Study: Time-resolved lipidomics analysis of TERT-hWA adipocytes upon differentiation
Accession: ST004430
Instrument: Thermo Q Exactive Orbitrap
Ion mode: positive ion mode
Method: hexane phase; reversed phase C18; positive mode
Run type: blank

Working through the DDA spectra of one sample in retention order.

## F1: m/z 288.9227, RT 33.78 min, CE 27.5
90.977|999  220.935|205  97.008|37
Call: Unassigned.

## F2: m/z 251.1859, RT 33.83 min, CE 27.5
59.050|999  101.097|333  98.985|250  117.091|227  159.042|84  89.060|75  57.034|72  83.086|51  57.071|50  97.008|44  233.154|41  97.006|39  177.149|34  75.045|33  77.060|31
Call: Ion C12H27O5+, likely [M+H]+ of C12H26O5; structure open. Likely class: Organooxygen compounds.
Structure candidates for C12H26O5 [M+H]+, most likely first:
- Tetrapropylene glycol, CC(O)COC(C)COC(C)COC(C)CO (0.31)
- 1-[2-[2-(2-hydroxypropoxy)propoxy]propoxy]propan-2-ol, CC(O)COCC(C)OCC(C)OCC(C)O (0.06)
- 3-[3-[3-(3-hydroxypropoxy)propoxy]propoxy]propan-1-ol, OCCCOCCCOCCCOCCCO (0.05)
- CC(O)COC(C)COCC(C)OCC(C)O (0.03)
- something else (0.55)
Fragment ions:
- 117.091: C6H13O2+
- 101.097: C6H13O+
- 89.060: C4H9O2+
- 83.086: C6H11+
- 59.050: C3H7O+
- 57.071: C4H9+
- 57.034: C3H5O+

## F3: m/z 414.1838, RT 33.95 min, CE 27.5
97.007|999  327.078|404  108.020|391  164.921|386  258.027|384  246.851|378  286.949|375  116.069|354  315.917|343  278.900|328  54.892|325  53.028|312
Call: Unassigned.

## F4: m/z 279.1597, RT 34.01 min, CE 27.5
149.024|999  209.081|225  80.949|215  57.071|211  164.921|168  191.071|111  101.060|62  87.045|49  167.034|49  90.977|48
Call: Ion C16H23O4+, likely [M+H]+ of C16H22O4; structure open. Likely class: Benzene and substituted derivatives.
Structure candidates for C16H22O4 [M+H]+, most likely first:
- 2-O-pentan-2-yl 1-O-propyl benzene-1,2-dicarboxylate, CCCOC(=O)c1ccccc1C(=O)OC(C)CCC (0.05)
- Dibutyl phthalate, CCCCOC(=O)c1ccccc1C(=O)OCCCC (0.04)
- Diisobutyl phthalate, CC(C)COC(=O)c1ccccc1C(=O)OCC(C)C (0.03)
- something else (0.88)
Fragment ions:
- 209.081: C11H13O4+ (C5H10 lost)
- 191.071: C11H11O3+ (C5H12O lost)
- 167.034: C8H7O4+
- 149.024: C8H5O3+
- 101.060: C5H9O2+
- 87.045: C4H7O2+
- 57.071: C4H9+

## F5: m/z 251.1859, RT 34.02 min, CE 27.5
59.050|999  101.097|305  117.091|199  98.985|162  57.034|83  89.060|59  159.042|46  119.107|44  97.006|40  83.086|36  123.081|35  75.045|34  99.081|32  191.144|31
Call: Ion C12H27O5+, likely [M+H]+ of C12H26O5; structure open. Likely class: Organooxygen compounds.
Structure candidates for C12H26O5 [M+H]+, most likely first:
- Tetrapropylene glycol, CC(O)COC(C)COC(C)COC(C)CO (0.31)
- 1-[2-[2-(2-hydroxypropoxy)propoxy]propoxy]propan-2-ol, CC(O)COCC(C)OCC(C)OCC(C)O (0.06)
- 3-[3-[3-(3-hydroxypropoxy)propoxy]propoxy]propan-1-ol, OCCCOCCCOCCCOCCCO (0.05)
- CC(O)COC(C)COCC(C)OCC(C)O (0.03)
- something else (0.55)
Fragment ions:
- 119.107: C6H15O2+
- 117.091: C6H13O2+
- 101.097: C6H13O+
- 89.060: C4H9O2+
- 59.050: C3H7O+
- 57.034: C3H5O+

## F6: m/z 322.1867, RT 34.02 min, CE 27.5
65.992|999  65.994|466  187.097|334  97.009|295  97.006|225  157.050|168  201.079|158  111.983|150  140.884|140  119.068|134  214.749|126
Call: No confident match or formula.

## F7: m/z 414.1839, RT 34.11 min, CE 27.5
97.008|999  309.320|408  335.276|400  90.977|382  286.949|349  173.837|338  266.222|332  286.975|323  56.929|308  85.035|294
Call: Unknown.

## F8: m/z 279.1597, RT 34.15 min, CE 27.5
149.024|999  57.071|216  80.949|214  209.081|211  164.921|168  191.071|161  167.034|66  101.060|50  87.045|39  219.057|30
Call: Ion C16H23O4+, likely [M+H]+ of C16H22O4; structure open. Likely class: Benzene and substituted derivatives.
Structure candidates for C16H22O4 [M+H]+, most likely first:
- 2-O-pentan-2-yl 1-O-propyl benzene-1,2-dicarboxylate, CCCOC(=O)c1ccccc1C(=O)OC(C)CCC (0.05)
- Dibutyl phthalate, CCCCOC(=O)c1ccccc1C(=O)OCCCC (0.04)
- Diisobutyl phthalate, CC(C)COC(=O)c1ccccc1C(=O)OCC(C)C (0.03)
- something else (0.88)
Fragment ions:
- 209.081: C11H13O4+ (C5H10 lost)
- 191.071: C11H11O3+ (C5H12O lost)
- 167.034: C8H7O4+
- 149.024: C8H5O3+
- 101.060: C5H9O2+
- 57.071: C4H9+

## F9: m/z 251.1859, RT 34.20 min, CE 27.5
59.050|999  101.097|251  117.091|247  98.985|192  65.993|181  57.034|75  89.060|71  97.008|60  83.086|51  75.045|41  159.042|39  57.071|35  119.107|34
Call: Ion C12H27O5+, likely [M+H]+ of C12H26O5; structure open. Likely class: Organooxygen compounds.
Structure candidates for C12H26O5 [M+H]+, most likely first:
- Tetrapropylene glycol, CC(O)COC(C)COC(C)COC(C)CO (0.31)
- 1-[2-[2-(2-hydroxypropoxy)propoxy]propoxy]propan-2-ol, CC(O)COCC(C)OCC(C)OCC(C)O (0.06)
- 3-[3-[3-(3-hydroxypropoxy)propoxy]propoxy]propan-1-ol, OCCCOCCCOCCCOCCCO (0.05)
- CC(O)COC(C)COCC(C)OCC(C)O (0.03)
- something else (0.55)
Fragment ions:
- 117.091: C6H13O2+
- 101.097: C6H13O+
- 89.060: C4H9O2+
- 83.086: C6H11+
- 75.045: C3H7O2+
- 59.050: C3H7O+
- 57.034: C3H5O+

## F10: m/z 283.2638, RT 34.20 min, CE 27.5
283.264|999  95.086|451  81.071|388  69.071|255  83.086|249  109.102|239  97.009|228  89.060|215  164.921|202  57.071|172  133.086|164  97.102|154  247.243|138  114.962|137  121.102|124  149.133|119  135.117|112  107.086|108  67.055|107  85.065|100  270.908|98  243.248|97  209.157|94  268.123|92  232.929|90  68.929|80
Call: Ion C18H35O2+, likely [M+H]+ of C18H34O2; structure open.
Fragment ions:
- 283.264: precursor
- 247.243: C18H31+ (2 H2O lost)
- 149.133: C11H17+
- 135.117: C10H15+
- 121.102: C9H13+
- 109.102: C8H13+
- 107.086: C8H11+
- 97.102: C7H13+
- 95.086: C7H11+
- 85.065: C5H9O+
- 83.086: C6H11+
- 81.071: C6H9+
- 69.071: C5H9+
- 67.055: C5H7+
- 57.071: C4H9+

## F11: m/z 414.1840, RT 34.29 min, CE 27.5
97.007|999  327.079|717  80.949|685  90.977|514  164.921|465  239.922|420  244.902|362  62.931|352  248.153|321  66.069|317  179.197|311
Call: No annotation.

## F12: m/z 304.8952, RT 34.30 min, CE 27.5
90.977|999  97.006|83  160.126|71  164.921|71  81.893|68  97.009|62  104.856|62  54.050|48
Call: Unassigned.

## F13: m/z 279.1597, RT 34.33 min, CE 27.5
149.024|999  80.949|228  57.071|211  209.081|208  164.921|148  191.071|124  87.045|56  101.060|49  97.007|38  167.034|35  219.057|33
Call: Ion C16H23O4+, likely [M+H]+ of C16H22O4; structure open. Likely class: Benzene and substituted derivatives.
Structure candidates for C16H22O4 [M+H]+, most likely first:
- 2-O-pentan-2-yl 1-O-propyl benzene-1,2-dicarboxylate, CCCOC(=O)c1ccccc1C(=O)OC(C)CCC (0.05)
- Dibutyl phthalate, CCCCOC(=O)c1ccccc1C(=O)OCCCC (0.04)
- Diisobutyl phthalate, CC(C)COC(=O)c1ccccc1C(=O)OCC(C)C (0.03)
- something else (0.88)
Fragment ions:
- 209.081: C11H13O4+ (C5H10 lost)
- 191.071: C11H11O3+ (C5H12O lost)
- 149.024: C8H5O3+
- 101.060: C5H9O2+
- 87.045: C4H7O2+
- 57.071: C4H9+

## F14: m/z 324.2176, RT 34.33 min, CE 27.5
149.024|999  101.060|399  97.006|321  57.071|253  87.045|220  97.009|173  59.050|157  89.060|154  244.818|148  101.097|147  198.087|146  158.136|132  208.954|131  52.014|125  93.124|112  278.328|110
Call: The ion is C18H30NO4+.
Structure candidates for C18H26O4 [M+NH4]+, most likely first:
- 2-O-heptyl 1-O-propyl benzene-1,2-dicarboxylate, CCCCCCCOC(=O)c1ccccc1C(=O)OCCC (0.11)
- 4-O-heptyl 1-O-propyl benzene-1,4-dicarboxylate, CCCCCCCOC(=O)c1ccc(C(=O)OCCC)cc1 (0.05)
- CCCOC(=O)c1ccccc1C(=O)OC(C(C)C)C(C)C (0.04)
- something else (0.80)
Fragment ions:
- 149.024: C8H5O3+
- 101.097: C6H13O+
- 101.060: C5H9O2+
- 87.045: C4H7O2+
- 59.050: C3H7O+
- 57.071: C4H9+

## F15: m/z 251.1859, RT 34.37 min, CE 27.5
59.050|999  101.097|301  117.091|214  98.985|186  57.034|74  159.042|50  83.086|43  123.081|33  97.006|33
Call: Ion C12H27O5+, likely [M+H]+ of C12H26O5; structure open. Likely class: Organooxygen compounds.
Structure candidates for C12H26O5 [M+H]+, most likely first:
- Tetrapropylene glycol, CC(O)COC(C)COC(C)COC(C)CO (0.31)
- 1-[2-[2-(2-hydroxypropoxy)propoxy]propoxy]propan-2-ol, CC(O)COCC(C)OCC(C)OCC(C)O (0.06)
- 3-[3-[3-(3-hydroxypropoxy)propoxy]propoxy]propan-1-ol, OCCCOCCCOCCCOCCCO (0.05)
- CC(O)COC(C)COCC(C)OCC(C)O (0.03)
- something else (0.55)
Fragment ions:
- 117.091: C6H13O2+
- 101.097: C6H13O+
- 83.086: C6H11+
- 59.050: C3H7O+
- 57.034: C3H5O+

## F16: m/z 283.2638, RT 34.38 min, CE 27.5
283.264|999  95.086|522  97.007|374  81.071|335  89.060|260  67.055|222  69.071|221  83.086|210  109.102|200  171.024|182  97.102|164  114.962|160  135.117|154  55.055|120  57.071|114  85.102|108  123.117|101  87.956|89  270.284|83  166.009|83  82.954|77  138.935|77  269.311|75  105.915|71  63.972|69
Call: The ion is C18H35O2+.
Fragment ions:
- 283.264: precursor
- 135.117: C10H15+
- 123.117: C9H15+
- 109.102: C8H13+
- 97.102: C7H13+
- 95.086: C7H11+
- 85.102: C6H13+
- 83.086: C6H11+
- 81.071: C6H9+
- 69.071: C5H9+
- 67.055: C5H7+
- 57.071: C4H9+
- 55.055: C4H7+

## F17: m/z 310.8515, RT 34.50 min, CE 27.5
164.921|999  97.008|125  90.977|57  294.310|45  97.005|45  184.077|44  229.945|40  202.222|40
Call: No annotation.

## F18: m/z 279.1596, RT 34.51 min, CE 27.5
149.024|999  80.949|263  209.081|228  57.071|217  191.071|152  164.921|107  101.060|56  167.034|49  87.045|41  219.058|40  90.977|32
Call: Ion C16H23O4+, likely [M+H]+ of C16H22O4; structure open. Likely class: Benzene and substituted derivatives.
Structure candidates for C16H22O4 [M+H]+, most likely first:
- 2-O-pentan-2-yl 1-O-propyl benzene-1,2-dicarboxylate, CCCOC(=O)c1ccccc1C(=O)OC(C)CCC (0.05)
- Dibutyl phthalate, CCCCOC(=O)c1ccccc1C(=O)OCCCC (0.04)
- Diisobutyl phthalate, CC(C)COC(=O)c1ccccc1C(=O)OCC(C)C (0.03)
- something else (0.88)
Fragment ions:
- 209.081: C11H13O4+ (C5H10 lost)
- 191.071: C11H11O3+ (C5H12O lost)
- 167.034: C8H7O4+
- 149.024: C8H5O3+
- 101.060: C5H9O2+
- 87.045: C4H7O2+
- 57.071: C4H9+
